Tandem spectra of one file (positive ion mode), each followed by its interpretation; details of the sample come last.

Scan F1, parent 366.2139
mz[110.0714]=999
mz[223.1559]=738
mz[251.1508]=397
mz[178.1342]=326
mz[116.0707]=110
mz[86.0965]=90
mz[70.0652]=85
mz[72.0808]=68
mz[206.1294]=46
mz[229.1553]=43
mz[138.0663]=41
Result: Ion C17H28N5O4+, likely [M+H]+ of C17H27N5O4; structure open. Likely class: Carboxylic acids and derivatives. Confidence 0.99. Retention time: 1.9 min.
Peak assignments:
  m/z 251.1508 C12H19N4O2+
  m/z 229.1553 C11H21N2O3+
  m/z 223.1559 C11H19N4O+
  m/z 206.1294 C11H16N3O+
  m/z 178.1342 C10H16N3+
  m/z 138.0663 C6H8N3O+
  m/z 116.0707 C5H10NO2+
  m/z 110.0714 C5H8N3+
  m/z 86.0965 C5H12N+
  m/z 72.0808 C4H10N+
  m/z 70.0652 C4H8N+
Ranked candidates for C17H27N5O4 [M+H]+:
  CC(C)CC(NC(=O)C(N)Cc1cnc[nH]1)C(=O)N1CCCC1C(=O)O, p=0.44
  CCC(C)C(NC(=O)C(N)Cc1cnc[nH]1)C(=O)N1CCCC1C(=O)O, p=0.16
  not listed, p=0.40

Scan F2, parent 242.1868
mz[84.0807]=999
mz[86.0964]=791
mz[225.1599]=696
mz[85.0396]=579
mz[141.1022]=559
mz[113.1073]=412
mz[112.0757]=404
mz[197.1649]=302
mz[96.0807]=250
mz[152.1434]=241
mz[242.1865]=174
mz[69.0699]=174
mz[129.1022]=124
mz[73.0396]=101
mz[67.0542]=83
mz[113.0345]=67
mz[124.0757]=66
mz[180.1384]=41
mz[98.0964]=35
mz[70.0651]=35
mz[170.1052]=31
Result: Ion C12H24N3O2+, likely [M+H]+ of C12H23N3O2; structure open. Confidence 0.73. Retention time: 2.0 min.
Peak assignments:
  m/z 242.1865 C12H24N3O2+ (precursor)
  m/z 225.1599 C12H21N2O2+
  m/z 197.1649 C11H21N2O+
  m/z 180.1384 C11H18NO+
  m/z 152.1434 C10H18N+
  m/z 141.1022 C7H13N2O+
  m/z 129.1022 C6H13N2O+
  m/z 124.0757 C7H10NO+
  m/z 113.1073 C6H13N2+
  m/z 113.0345 C4H5N2O2+
  m/z 112.0757 C6H10NO+
  m/z 96.0807 C6H10N+
  m/z 86.0964 C5H12N+
  m/z 85.0396 C3H5N2O+
  m/z 84.0807 C5H10N+
  m/z 73.0396 C2H5N2O+
  m/z 69.0699 C5H9+
  m/z 67.0542 C5H7+
Ranked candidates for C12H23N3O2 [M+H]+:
  3-(4-aminobutyl)-6-(2-methylpropyl)piperazine-2,5-dione, CC(C)CC1NC(=O)C(CCCCN)NC1=O, p=0.34
  3-(4-aminobutyl)-6-[(2S)-butan-2-yl]piperazine-2,5-dione, CCC(C)C1NC(=O)C(CCCCN)NC1=O (in silico), p=0.12
  not listed, p=0.54

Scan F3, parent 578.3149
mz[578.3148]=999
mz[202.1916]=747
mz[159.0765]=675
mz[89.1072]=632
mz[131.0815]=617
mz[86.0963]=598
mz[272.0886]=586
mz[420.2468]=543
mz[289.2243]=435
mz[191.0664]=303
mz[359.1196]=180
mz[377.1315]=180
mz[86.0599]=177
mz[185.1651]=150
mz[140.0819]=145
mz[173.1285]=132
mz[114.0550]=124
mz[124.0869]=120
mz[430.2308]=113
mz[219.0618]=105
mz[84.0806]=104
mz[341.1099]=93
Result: Ion C23H44N7O10+, likely [M+H]+ of C23H43N7O10; structure open. Likely class: Carboxylic acids and derivatives. Confidence 0.96. Retention time: 1.9 min.
Peak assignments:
  m/z 578.3148 C23H44N7O10+ (precursor)
  m/z 430.2308 C18H32N5O7+
  m/z 377.1315 C13H21N4O9+
  m/z 359.1196 C13H19N4O8+
  m/z 341.1099 C15H19NO8+•
  m/z 289.2243 C13H29N4O3+
  m/z 202.1916 C10H24N3O+
  m/z 191.0664 C6H11N2O5+
  m/z 185.1651 C10H21N2O+
  m/z 173.1285 C8H17N2O2+
  m/z 159.0765 C6H11N2O3+
  m/z 140.0819 C6H10N3O+
  m/z 131.0815 C5H11N2O2+
  m/z 124.0869 C6H10N3+
  m/z 114.0550 C5H8NO2+
  m/z 89.1072 C4H13N2+
  m/z 86.0963 C5H12N+
  m/z 86.0599 C4H8NO+
  m/z 84.0806 C5H10N+
Ranked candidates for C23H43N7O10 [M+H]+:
  CC(C)CC(NC(=O)C(CO)NC(=O)C(NC(=O)C(N)CCCN(O)C=O)C(O)C(=O)O)C(=O)NCCCCN, p=0.15
  not listed, p=0.85

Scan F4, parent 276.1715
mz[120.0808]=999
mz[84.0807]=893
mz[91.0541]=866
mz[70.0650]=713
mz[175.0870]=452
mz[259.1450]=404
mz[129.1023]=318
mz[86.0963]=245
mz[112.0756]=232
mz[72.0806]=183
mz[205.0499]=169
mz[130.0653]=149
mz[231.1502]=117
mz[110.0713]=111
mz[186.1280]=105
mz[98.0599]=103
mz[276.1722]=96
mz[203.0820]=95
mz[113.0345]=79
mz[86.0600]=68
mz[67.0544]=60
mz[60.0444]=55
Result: Ion C15H22N3O2+, likely [M+H]+ of C15H21N3O2; structure open. Likely class: Carboxylic acids and derivatives. Confidence 0.92. Retention time: 2.1 min.
Peak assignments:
  m/z 276.1722 C15H22N3O2+ (precursor)
  m/z 259.1450 C15H19N2O2+
  m/z 231.1502 C14H19N2O+
  m/z 203.0820 C11H11N2O2+
  m/z 186.1280 C13H16N+
  m/z 175.0870 C10H11N2O+
  m/z 130.0653 C9H8N+
  m/z 129.1023 C6H13N2O+
  m/z 120.0808 C8H10N+
  m/z 113.0345 C4H5N2O2+
  m/z 112.0756 C6H10NO+
  m/z 110.0713 C5H8N3+
  m/z 98.0599 C5H8NO+
  m/z 91.0541 C7H7+
  m/z 86.0963 C5H12N+
  m/z 86.0600 C4H8NO+
  m/z 84.0807 C5H10N+
  m/z 72.0806 C4H10N+
  m/z 70.0650 C4H8N+
  m/z 67.0544 C5H7+
  m/z 60.0444 C2H6NO+
Ranked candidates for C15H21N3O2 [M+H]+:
  3-(4-aminobutyl)-6-benzylpiperazine-2,5-dione, NCCCCC1NC(=O)C(Cc2ccccc2)NC1=O, p=0.17
  CC(C)(N)CC1NC(=O)C(Cc2ccccc2)NC1=O (in silico), p=0.05
  not listed, p=0.78

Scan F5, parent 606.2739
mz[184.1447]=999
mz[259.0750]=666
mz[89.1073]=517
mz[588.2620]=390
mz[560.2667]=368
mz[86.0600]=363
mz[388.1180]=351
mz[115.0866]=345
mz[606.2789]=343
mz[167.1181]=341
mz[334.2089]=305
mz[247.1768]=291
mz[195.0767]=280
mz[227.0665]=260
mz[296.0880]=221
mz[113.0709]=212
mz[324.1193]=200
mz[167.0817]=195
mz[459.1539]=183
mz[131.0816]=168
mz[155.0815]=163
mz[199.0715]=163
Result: The ion is C23H40N7O12+. This ion alone may not settle the call. Confidence 0.94. Retention time: 1.5 min.
Peak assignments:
  m/z 606.2789 C23H40N7O12+ (precursor)
  m/z 588.2620 C23H38N7O11+
  m/z 560.2667 C22H38N7O10+
  m/z 459.1539 C12H25N7O12+•
  m/z 334.2089 C13H28N5O5+
  m/z 259.0750 C18H11O2+
  m/z 247.1768 C10H23N4O3+
  m/z 227.0665 C9H11N2O5+
  m/z 199.0715 C8H11N2O4+
  m/z 195.0767 C9H11N2O3+
  m/z 184.1447 C9H18N3O+
  m/z 167.1181 C9H15N2O+
  m/z 167.0817 C8H11N2O2+
  m/z 155.0815 C7H11N2O2+
  m/z 131.0816 C5H11N2O2+
  m/z 115.0866 C5H11N2O+
  m/z 113.0709 C5H9N2O+
  m/z 89.1073 C4H13N2+
  m/z 86.0600 C4H8NO+

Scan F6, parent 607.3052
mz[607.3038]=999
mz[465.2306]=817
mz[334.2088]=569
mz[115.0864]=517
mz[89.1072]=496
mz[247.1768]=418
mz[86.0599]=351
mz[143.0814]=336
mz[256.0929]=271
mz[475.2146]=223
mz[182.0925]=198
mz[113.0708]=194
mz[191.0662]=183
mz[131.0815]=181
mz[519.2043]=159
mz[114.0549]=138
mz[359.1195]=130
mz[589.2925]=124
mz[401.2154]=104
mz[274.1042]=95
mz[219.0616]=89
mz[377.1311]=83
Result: Ion C23H43N8O11+, likely [M+H]+ of C23H42N8O11; structure open. Likely class: Carboxylic acids and derivatives. Confidence 0.99. Retention time: 1.7 min.
Peak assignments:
  m/z 607.3038 C23H43N8O11+ (precursor)
  m/z 589.2925 C23H41N8O10+
  m/z 519.2043 C19H31N6O11+
  m/z 475.2146 C18H31N6O9+
  m/z 465.2306 C17H33N6O9+
  m/z 401.2154 C16H29N6O6+
  m/z 377.1311 C13H21N4O9+
  m/z 359.1195 C13H19N4O8+
  m/z 334.2088 C13H28N5O5+
  m/z 256.0929 C10H14N3O5+
  m/z 247.1768 C10H23N4O3+
  m/z 219.0616 C7H11N2O6+
  m/z 191.0662 C6H11N2O5+
  m/z 182.0925 C8H12N3O2+
  m/z 143.0814 C6H11N2O2+
  m/z 131.0815 C5H11N2O2+
  m/z 115.0864 C5H11N2O+
  m/z 114.0549 C5H8NO2+
  m/z 113.0708 C5H9N2O+
  m/z 89.1072 C4H13N2+
  m/z 86.0599 C4H8NO+
Ranked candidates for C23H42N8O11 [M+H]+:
  NCCCCNC(=O)C(CCCN(O)C=O)NC(=O)C(CO)NC(=O)C(NC(=O)C(CCCN)NC=O)C(O)C(=O)O (in silico), p=0.13
  not listed, p=0.87

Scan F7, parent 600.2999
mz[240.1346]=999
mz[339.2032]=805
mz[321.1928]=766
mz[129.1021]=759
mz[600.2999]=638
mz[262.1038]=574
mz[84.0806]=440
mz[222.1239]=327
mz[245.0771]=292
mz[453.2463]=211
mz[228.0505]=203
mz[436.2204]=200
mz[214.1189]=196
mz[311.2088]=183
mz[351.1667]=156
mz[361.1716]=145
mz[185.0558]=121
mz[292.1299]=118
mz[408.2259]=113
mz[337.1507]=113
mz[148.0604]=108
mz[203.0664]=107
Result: Ion C25H42N7O10+, likely [M+H]+ of C25H41N7O10; structure open. Likely class: Peptidomimetics. Confidence 0.99. Retention time: 1.7 min.
Peak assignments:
  m/z 600.2999 C25H42N7O10+ (precursor)
  m/z 436.2204 C20H30N5O6+
  m/z 361.1716 C14H25N4O7+
  m/z 339.2032 C16H27N4O4+
  m/z 321.1928 C16H25N4O3+
  m/z 311.2088 C15H27N4O3+
  m/z 245.0771 C9H13N2O6+
  m/z 240.1346 C11H18N3O3+
  m/z 228.0505 C9H10NO6+
  m/z 222.1239 C11H16N3O2+
  m/z 214.1189 C9H16N3O3+
  m/z 203.0664 C7H11N2O5+
  m/z 185.0558 C7H9N2O4+
  m/z 148.0604 C5H10NO4+
  m/z 129.1021 C6H13N2O+
  m/z 84.0806 C5H10N+
Ranked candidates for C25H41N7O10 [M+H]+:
  CC(C)C(NC(=O)C(CCCCN)NC(=O)C1CCC(=O)N1)C(=O)NC(CC(N)=O)C(=O)NC(CCC(=O)O)C(=O)O (in silico), p=0.13
  not listed, p=0.87

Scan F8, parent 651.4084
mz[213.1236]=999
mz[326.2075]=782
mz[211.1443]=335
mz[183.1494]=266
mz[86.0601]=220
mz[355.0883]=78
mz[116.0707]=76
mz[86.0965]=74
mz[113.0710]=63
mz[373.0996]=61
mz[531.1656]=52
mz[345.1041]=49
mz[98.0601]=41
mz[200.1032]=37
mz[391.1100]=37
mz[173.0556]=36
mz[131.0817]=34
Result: The ion is C32H55N6O8+. Likely class: Polypeptides. Confidence 0.99. Retention time: 2.1 min.
Peak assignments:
  m/z 345.1041 C12H17N4O8+
  m/z 326.2075 C16H28N3O4+
  m/z 213.1236 C10H17N2O3+
  m/z 211.1443 C11H19N2O2+
  m/z 183.1494 C10H19N2O+
  m/z 116.0707 C5H10NO2+
  m/z 113.0710 C5H9N2O+
  m/z 98.0601 C5H8NO+
  m/z 86.0965 C5H12N+
  m/z 86.0601 C4H8NO+

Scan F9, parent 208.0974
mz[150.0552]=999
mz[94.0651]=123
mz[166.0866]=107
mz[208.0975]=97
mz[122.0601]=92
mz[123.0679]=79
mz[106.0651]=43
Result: Ion C11H14NO3+, likely [M+H]+ of C11H13NO3; structure open. Confidence 0.94. Retention time: 1.6 min.
Peak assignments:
  m/z 208.0975 C11H14NO3+ (precursor)
  m/z 166.0866 C9H12NO2+
  m/z 150.0552 C8H8NO2+
  m/z 122.0601 C7H8NO+
  m/z 106.0651 C7H8N+
  m/z 94.0651 C6H8N+

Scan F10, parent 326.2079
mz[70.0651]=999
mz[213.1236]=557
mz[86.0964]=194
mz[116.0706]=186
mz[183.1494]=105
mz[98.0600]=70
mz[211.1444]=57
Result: The ion is C16H28N3O4+. Likely class: Polypeptides. Confidence 1.00. Retention time: 2.1 min.
Peak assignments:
  m/z 213.1236 C10H17N2O3+
  m/z 211.1444 C11H19N2O2+
  m/z 183.1494 C10H19N2O+
  m/z 116.0706 C5H10NO2+
  m/z 98.0600 C5H8NO+
  m/z 86.0964 C5H12N+
  m/z 70.0651 C4H8N+

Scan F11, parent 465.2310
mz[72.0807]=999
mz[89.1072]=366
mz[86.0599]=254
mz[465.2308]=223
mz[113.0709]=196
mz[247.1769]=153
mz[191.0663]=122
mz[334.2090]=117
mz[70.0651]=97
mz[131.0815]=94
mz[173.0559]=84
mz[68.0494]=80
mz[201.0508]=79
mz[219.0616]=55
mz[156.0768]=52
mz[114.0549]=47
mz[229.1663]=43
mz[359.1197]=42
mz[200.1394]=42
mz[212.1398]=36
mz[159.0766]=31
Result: Ion C17H33N6O9+, likely [M+H]+ of C17H32N6O9; structure open. Likely class: Carboxylic acids and derivatives. Confidence 0.96. Retention time: 1.9 min.
Peak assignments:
  m/z 465.2308 C17H33N6O9+ (precursor)
  m/z 334.2090 C13H28N5O5+
  m/z 247.1769 C10H23N4O3+
  m/z 229.1663 C10H21N4O2+
  m/z 219.0616 C7H11N2O6+
  m/z 201.0508 C7H9N2O5+
  m/z 200.1394 C9H18N3O2+
  m/z 191.0663 C6H11N2O5+
  m/z 173.0559 C6H9N2O4+
  m/z 156.0768 C6H10N3O2+
  m/z 131.0815 C5H11N2O2+
  m/z 114.0549 C5H8NO2+
  m/z 113.0709 C5H9N2O+
  m/z 89.1072 C4H13N2+
  m/z 86.0599 C4H8NO+
  m/z 72.0807 C4H10N+
  m/z 70.0651 C4H8N+
  m/z 68.0494 C4H6N+
Ranked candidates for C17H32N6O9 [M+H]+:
  NCCCCNC(=O)C(CCCN(O)C=O)NC(=O)C(CO)NC(=O)C(N)C(O)C(=O)O (in silico), p=0.17
  not listed, p=0.83

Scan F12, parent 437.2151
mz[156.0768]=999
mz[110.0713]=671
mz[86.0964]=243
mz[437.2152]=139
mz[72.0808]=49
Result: The ion is C19H29N6O6+. Likely class: Polypeptides. Confidence 0.96. Retention time: 2.0 min.
Peak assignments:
  m/z 437.2152 C19H29N6O6+ (precursor)
  m/z 156.0768 C6H10N3O2+
  m/z 110.0713 C5H8N3+
  m/z 86.0964 C5H12N+
  m/z 72.0808 C4H10N+

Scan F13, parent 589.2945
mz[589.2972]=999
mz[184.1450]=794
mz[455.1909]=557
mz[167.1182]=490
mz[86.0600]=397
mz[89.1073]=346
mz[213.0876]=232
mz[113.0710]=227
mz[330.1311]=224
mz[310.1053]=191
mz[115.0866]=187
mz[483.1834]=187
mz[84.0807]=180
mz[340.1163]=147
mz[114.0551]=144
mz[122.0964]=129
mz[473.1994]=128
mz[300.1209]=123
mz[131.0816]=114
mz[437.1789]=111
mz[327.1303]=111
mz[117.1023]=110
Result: The ion is C23H41N8O10+. This ion alone may not settle the call. Confidence 0.92. Retention time: 1.7 min.
Peak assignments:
  m/z 589.2972 C23H41N8O10+ (precursor)
  m/z 473.1994 C18H29N6O9+
  m/z 437.1789 C20H27N3O8+•
  m/z 340.1163 C16H20O8+•
  m/z 327.1303 C13H19N4O6+
  m/z 310.1053 C14H12N7O2+
  m/z 300.1209 C13H14N7O2+
  m/z 184.1450 C9H18N3O+
  m/z 167.1182 C9H15N2O+
  m/z 131.0816 C5H11N2O2+
  m/z 122.0964 C8H12N+
  m/z 117.1023 C5H13N2O+
  m/z 115.0866 C5H11N2O+
  m/z 114.0551 C5H8NO2+
  m/z 113.0710 C5H9N2O+
  m/z 89.1073 C4H13N2+
  m/z 86.0600 C4H8NO+
  m/z 84.0807 C5H10N+

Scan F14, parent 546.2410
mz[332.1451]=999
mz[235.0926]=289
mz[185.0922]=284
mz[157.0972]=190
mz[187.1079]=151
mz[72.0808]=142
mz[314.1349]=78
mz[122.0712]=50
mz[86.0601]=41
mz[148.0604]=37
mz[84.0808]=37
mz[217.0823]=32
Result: Ion C22H36N5O11+, likely [M+H]+ of C22H35N5O11; structure open. Likely class: Polypeptides. Confidence 0.96. Retention time: 1.9 min.
Peak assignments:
  m/z 332.1451 C13H22N3O7+
  m/z 314.1349 C13H20N3O6+
  m/z 235.0926 C8H15N2O6+
  m/z 187.1079 C8H15N2O3+
  m/z 185.0922 C8H13N2O3+
  m/z 157.0972 C7H13N2O2+
  m/z 122.0712 C6H8N3+
  m/z 86.0601 C4H8NO+
  m/z 72.0808 C4H10N+
Ranked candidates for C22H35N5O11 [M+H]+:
  CC(C)C(NC(=O)C(N)CC(=O)O)C(=O)N1CCCC1C(=O)NC(CO)C(=O)NC(CCC(=O)O)C(=O)O (in silico), p=0.22
  not listed, p=0.78

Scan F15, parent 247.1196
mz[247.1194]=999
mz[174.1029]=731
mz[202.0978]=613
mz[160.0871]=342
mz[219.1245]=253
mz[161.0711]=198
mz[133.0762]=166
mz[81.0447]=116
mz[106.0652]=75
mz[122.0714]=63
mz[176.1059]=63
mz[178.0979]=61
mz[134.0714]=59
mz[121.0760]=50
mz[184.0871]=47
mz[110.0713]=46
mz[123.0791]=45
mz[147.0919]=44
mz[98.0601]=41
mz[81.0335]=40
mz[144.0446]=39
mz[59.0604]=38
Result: Ion C12H15N4O2+, likely [M+H]+ of C12H14N4O2; structure open. Confidence 0.92. Retention time: 1.5 min.
Peak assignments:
  m/z 247.1194 C12H15N4O2+ (precursor)
  m/z 219.1245 C11H15N4O+
  m/z 202.0978 C11H12N3O+
  m/z 184.0871 C11H10N3+
  m/z 178.0979 C9H12N3O+
  m/z 174.1029 C10H12N3+
  m/z 161.0711 C9H9N2O+
  m/z 160.0871 C9H10N3+
  m/z 147.0919 C9H11N2+
  m/z 144.0446 C9H6NO+
  m/z 134.0714 C7H8N3+
  m/z 122.0714 C6H8N3+
  m/z 121.0760 C7H9N2+
  m/z 110.0713 C5H8N3+
  m/z 106.0652 C7H8N+
  m/z 98.0601 C5H8NO+
  m/z 81.0447 C4H5N2+
  m/z 81.0335 C5H5O+
  m/z 59.0604 C2H7N2+

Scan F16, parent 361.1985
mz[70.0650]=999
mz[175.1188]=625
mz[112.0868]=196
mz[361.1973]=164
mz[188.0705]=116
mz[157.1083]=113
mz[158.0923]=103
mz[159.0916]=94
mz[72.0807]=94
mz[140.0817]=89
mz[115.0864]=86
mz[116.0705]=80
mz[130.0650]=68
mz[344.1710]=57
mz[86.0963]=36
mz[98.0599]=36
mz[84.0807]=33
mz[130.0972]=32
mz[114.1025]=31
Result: Ion C17H25N6O3+, likely [M+H]+ of C17H24N6O3; structure open. Likely class: Carboxylic acids and derivatives. Confidence 0.96. Retention time: 2.1 min.
Peak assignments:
  m/z 361.1973 C17H25N6O3+ (precursor)
  m/z 344.1710 C17H22N5O3+
  m/z 188.0705 C11H10NO2+
  m/z 175.1188 C6H15N4O2+
  m/z 159.0916 C10H11N2+
  m/z 158.0923 C6H12N3O2+
  m/z 157.1083 C6H13N4O+
  m/z 140.0817 C6H10N3O+
  m/z 130.0650 C9H8N+
  m/z 116.0705 C5H10NO2+
  m/z 115.0864 C5H11N2O+
  m/z 112.0868 C5H10N3+
  m/z 72.0807 C4H10N+
  m/z 70.0650 C4H8N+
Ranked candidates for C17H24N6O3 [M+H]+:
  N=C(N)NCCCC(N)C(=O)NC(Cc1c[nH]c2ccccc12)C(=O)O, p=0.19
  not listed, p=0.81

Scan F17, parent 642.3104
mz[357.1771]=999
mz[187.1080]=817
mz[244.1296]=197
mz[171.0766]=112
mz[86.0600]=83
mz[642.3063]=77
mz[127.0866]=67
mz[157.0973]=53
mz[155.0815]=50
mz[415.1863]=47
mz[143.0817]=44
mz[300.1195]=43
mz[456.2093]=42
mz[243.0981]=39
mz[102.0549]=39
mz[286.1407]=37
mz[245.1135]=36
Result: Ion C27H44N7O11+, likely [M+H]+ of C27H43N7O11; structure open. Confidence 0.93. Retention time: 1.9 min.
Peak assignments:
  m/z 642.3063 C27H44N7O11+ (precursor)
  m/z 456.2093 C19H30N5O8+
  m/z 415.1863 C22H27N2O6+
  m/z 187.1080 C8H15N2O3+
  m/z 171.0766 C7H11N2O3+
  m/z 157.0973 C7H13N2O2+
  m/z 155.0815 C7H11N2O2+
  m/z 143.0817 C6H11N2O2+
  m/z 127.0866 C6H11N2O+
  m/z 86.0600 C4H8NO+

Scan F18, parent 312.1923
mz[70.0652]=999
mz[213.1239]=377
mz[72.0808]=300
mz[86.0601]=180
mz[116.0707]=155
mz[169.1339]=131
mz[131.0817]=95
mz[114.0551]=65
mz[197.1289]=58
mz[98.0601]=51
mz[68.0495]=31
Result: [M+H]+, C15H25N3O4, CC(C)C(N)C(=O)N1CCCC1C(=O)N1CCCC1C(=O)O, Val-pro-pro [level 2]. Compound class: Polypeptides. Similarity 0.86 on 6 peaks. Retention time: 1.7 min.
Peak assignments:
  m/z 213.1239 C10H17N2O3+
  m/z 197.1289 C10H17N2O2+
  m/z 169.1339 C9H17N2O+
  m/z 116.0707 C5H10NO2+
  m/z 72.0808 C4H10N+ valine immonium
  m/z 70.0652 C4H8N+ pyrrolinium (proline/pyrrolidine immonium)

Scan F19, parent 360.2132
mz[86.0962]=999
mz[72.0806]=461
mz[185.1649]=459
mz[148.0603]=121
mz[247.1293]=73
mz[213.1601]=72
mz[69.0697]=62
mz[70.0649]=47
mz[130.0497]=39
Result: Ion C16H30N3O6+, likely [M+H]+ of C16H29N3O6; structure open. Likely class: Polypeptides. Confidence 1.00. Retention time: 2.0 min.
Peak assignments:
  m/z 247.1293 C10H19N2O5+
  m/z 213.1601 C11H21N2O2+
  m/z 185.1649 C10H21N2O+
  m/z 148.0603 C5H10NO4+
  m/z 86.0962 C5H12N+
  m/z 72.0806 C4H10N+
  m/z 70.0649 C4H8N+
  m/z 69.0697 C5H9+
Ranked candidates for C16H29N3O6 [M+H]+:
  Ile-Val-Glu, CCC(C)C(N)C(=O)NC(C(=O)NC(CCC(=O)O)C(=O)O)C(C)C, p=0.48
  Leu-Val-Glu, CC(C)CC(N)C(=O)NC(C(=O)NC(CCC(=O)O)C(=O)O)C(C)C, p=0.06
  Val-Ile-Glu, CCC(C)C(NC(=O)C(N)C(C)C)C(=O)NC(CCC(=O)O)C(=O)O, p=0.04
  not listed, p=0.42

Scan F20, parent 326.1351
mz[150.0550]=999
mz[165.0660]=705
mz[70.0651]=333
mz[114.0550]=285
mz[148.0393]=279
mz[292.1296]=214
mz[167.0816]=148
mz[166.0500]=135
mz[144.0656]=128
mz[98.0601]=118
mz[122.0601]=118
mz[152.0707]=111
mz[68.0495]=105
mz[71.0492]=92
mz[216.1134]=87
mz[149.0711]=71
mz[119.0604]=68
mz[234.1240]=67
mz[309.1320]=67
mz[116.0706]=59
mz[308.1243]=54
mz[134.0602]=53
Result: Ion C14H20N3O6+, likely [M+H]+ of C14H19N3O6; structure open. Confidence 0.94. Retention time: 1.7 min.
Peak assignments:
  m/z 308.1243 C14H18N3O5+
  m/z 234.1240 C12H16N3O2+
  m/z 216.1134 C12H14N3O+
  m/z 167.0816 C8H11N2O2+
  m/z 166.0500 C8H8NO3+
  m/z 165.0660 C8H9N2O2+
  m/z 152.0707 C8H10NO2+
  m/z 150.0550 C8H8NO2+
  m/z 149.0711 C8H9N2O+
  m/z 148.0393 C8H6NO2+
  m/z 144.0656 C6H10NO3+
  m/z 134.0602 C8H8NO+
  m/z 122.0601 C7H8NO+
  m/z 119.0604 C7H7N2+
  m/z 116.0706 C5H10NO2+
  m/z 114.0550 C5H8NO2+
  m/z 98.0601 C5H8NO+
  m/z 71.0492 C4H7O+
  m/z 70.0651 C4H8N+
  m/z 68.0495 C4H6N+

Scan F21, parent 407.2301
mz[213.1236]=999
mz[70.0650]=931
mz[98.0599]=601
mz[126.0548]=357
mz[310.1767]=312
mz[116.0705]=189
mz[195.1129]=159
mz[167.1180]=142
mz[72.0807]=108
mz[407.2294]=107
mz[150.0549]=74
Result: Ion C20H31N4O5+, likely [M+H]+ of C20H30N4O5; structure open. Confidence 0.96. Retention time: 1.8 min.
Peak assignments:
  m/z 407.2294 C20H31N4O5+ (precursor)
  m/z 310.1767 C15H24N3O4+
  m/z 213.1236 C10H17N2O3+
  m/z 195.1129 C10H15N2O2+
  m/z 167.1180 C9H15N2O+
  m/z 150.0549 C8H8NO2+
  m/z 126.0548 C6H8NO2+
  m/z 116.0705 C5H10NO2+
  m/z 98.0599 C5H8NO+
  m/z 72.0807 C4H10N+
  m/z 70.0650 C4H8N+
Ranked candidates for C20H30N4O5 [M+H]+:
  O=C(O)C1CCCN1C(=O)C1CCCN1C(=O)C1CCCN1C(=O)C1CCCN1 (in silico), p=0.22
  O=C(OC(=O)C1CCCN1C(=O)C1CCCN1)C1CCCN1C(=O)C1CCCN1, p=0.04
  not listed, p=0.74

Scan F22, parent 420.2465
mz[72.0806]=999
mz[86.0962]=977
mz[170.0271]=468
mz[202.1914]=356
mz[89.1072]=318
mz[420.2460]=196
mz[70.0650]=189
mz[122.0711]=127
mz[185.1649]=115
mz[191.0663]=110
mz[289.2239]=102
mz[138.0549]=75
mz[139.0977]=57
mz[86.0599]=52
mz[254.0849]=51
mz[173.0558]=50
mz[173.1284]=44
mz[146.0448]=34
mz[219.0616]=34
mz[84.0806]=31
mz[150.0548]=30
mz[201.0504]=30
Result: Ion C17H34N5O7+, likely [M+H]+ of C17H33N5O7; structure open. Likely class: Carboxylic acids and derivatives. Confidence 0.96. Retention time: 1.9 min.
Peak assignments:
  m/z 420.2460 C17H34N5O7+ (precursor)
  m/z 289.2239 C13H29N4O3+
  m/z 202.1914 C10H24N3O+
  m/z 191.0663 C6H11N2O5+
  m/z 185.1649 C10H21N2O+
  m/z 173.1284 C8H17N2O2+
  m/z 173.0558 C6H9N2O4+
  m/z 139.0977 C6H11N4+
  m/z 138.0549 C7H8NO2+
  m/z 122.0711 C6H8N3+
  m/z 89.1072 C4H13N2+
  m/z 86.0962 C5H12N+
  m/z 86.0599 C4H8NO+
  m/z 72.0806 C4H10N+
  m/z 70.0650 C4H8N+

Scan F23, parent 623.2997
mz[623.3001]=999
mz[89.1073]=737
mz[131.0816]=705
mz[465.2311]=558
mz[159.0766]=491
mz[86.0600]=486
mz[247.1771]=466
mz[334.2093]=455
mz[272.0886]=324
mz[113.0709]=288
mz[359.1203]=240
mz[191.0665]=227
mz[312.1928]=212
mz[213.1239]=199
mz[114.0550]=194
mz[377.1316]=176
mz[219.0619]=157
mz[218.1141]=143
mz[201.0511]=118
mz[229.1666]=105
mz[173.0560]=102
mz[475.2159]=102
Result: Ion C23H43N8O12+, likely [M+H]+ of C23H42N8O12; structure open. Likely class: Carboxylic acids and derivatives. Confidence 0.99. Retention time: 1.7 min.
Peak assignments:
  m/z 623.3001 C23H43N8O12+ (precursor)
  m/z 465.2311 C17H33N6O9+
  m/z 377.1316 C13H21N4O9+
  m/z 359.1203 C13H19N4O8+
  m/z 334.2093 C13H28N5O5+
  m/z 247.1771 C10H23N4O3+
  m/z 229.1666 C10H21N4O2+
  m/z 213.1239 C10H17N2O3+
  m/z 191.0665 C6H11N2O5+
  m/z 173.0560 C6H9N2O4+
  m/z 159.0766 C6H11N2O3+
  m/z 131.0816 C5H11N2O2+
  m/z 114.0550 C5H8NO2+
  m/z 113.0709 C5H9N2O+
  m/z 89.1073 C4H13N2+
  m/z 86.0600 C4H8NO+
Ranked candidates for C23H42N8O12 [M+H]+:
  Malleobactin X, NCCCCNC(=O)C(CCCN(O)C=O)NC(=O)C(CO)NC(=O)C(NC(=O)C(N)CCCN(O)C=O)C(O)C(=O)O, p=0.18
  Malleobactin B, NCCCCNC(=O)C(CCCN(O)C=O)NC(=O)C(CO)NC(=O)C(NC(=O)C(CCCNO)NC=O)C(O)C(=O)O, p=0.15
  not listed, p=0.67

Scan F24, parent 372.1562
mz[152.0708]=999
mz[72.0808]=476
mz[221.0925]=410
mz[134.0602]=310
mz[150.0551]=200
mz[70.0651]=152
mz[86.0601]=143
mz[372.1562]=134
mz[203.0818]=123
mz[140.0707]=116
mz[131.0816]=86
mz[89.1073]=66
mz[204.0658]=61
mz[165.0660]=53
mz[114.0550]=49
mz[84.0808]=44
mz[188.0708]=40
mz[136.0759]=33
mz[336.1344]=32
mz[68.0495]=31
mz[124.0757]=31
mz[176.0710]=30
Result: Ion C19H22N3O5+, likely [M+H]+ of C19H21N3O5; structure open. Confidence 0.85. Retention time: 2.1 min.
Peak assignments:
  m/z 372.1562 C19H22N3O5+ (precursor)
  m/z 221.0925 C11H13N2O3+
  m/z 204.0658 C11H10NO3+
  m/z 203.0818 C11H11N2O2+
  m/z 188.0708 C11H10NO2+
  m/z 165.0660 C8H9N2O2+
  m/z 152.0708 C8H10NO2+
  m/z 150.0551 C8H8NO2+
  m/z 140.0707 C7H10NO2+
  m/z 134.0602 C8H8NO+
  m/z 131.0816 C5H11N2O2+
  m/z 114.0550 C5H8NO2+
  m/z 89.1073 C4H13N2+
  m/z 86.0601 C4H8NO+
  m/z 84.0808 C5H10N+
  m/z 72.0808 C4H10N+
  m/z 70.0651 C4H8N+

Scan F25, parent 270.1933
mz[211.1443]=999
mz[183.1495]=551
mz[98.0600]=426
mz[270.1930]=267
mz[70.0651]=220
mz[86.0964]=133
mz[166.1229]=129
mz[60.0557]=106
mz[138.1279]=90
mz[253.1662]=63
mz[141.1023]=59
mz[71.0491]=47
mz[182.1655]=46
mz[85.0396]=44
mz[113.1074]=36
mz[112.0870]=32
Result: Ion C12H24N5O2+, likely [M+H]+ of C12H23N5O2; structure open. Likely class: Carboxylic acids and derivatives. Confidence 1.00. Retention time: 2.1 min.
Peak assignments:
  m/z 270.1930 C12H24N5O2+ (precursor)
  m/z 253.1662 C12H21N4O2+
  m/z 211.1443 C11H19N2O2+
  m/z 183.1495 C10H19N2O+
  m/z 182.1655 C10H20N3+
  m/z 166.1229 C10H16NO+
  m/z 141.1023 C7H13N2O+
  m/z 138.1279 C9H16N+
  m/z 98.0600 C5H8NO+
  m/z 86.0964 C5H12N+
  m/z 85.0396 C3H5N2O+
  m/z 71.0491 C4H7O+
  m/z 70.0651 C4H8N+
Ranked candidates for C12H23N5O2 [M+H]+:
  cyclo(L-Leu-Arg), CC(C)CC1NC(=O)C(CCCNC(=N)N)NC1=O, p=0.44
  CCC(C)C1NC(=O)C(CCCNC(=N)N)NC1=O (in silico), p=0.07
  not listed, p=0.49

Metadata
Species: Burkholderia
Mass spectrometer: Orbitrap ID-X
Preparation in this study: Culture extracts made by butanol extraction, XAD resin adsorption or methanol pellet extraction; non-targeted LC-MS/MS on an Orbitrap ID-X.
Method: Orbitrap ID-X LC-MS/MS
Extract: XAD resin
Title: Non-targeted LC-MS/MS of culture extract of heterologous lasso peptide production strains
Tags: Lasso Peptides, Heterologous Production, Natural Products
